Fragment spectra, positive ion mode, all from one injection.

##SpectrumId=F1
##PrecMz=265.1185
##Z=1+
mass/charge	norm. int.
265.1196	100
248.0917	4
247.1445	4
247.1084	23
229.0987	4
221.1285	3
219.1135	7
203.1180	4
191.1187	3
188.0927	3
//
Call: Ion formula C13H17N2O4+; adduct and structure open. (p = 1.00). Observed at 1.7 min.

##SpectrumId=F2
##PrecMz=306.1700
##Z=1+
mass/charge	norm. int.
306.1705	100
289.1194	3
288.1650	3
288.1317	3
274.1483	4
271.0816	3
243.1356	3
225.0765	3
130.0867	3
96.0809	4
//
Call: Ion formula C17H24NO4+; adduct and structure open. (p = 0.95). Observed at 1.8 min.

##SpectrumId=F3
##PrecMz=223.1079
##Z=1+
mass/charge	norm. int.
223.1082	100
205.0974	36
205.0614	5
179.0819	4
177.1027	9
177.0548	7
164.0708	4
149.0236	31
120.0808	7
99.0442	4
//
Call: Ion formula C11H15N2O3+; adduct and structure open. (p = 1.00). Observed at 1.8 min.

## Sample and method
Source given for the study: Ocean Environmental Samples
Mass spectrometer: Q Exactive
Sample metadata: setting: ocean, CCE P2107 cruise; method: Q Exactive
Dataset: 220420 CCEP2107JA EnvMetabOrbi
Tags: Ocean
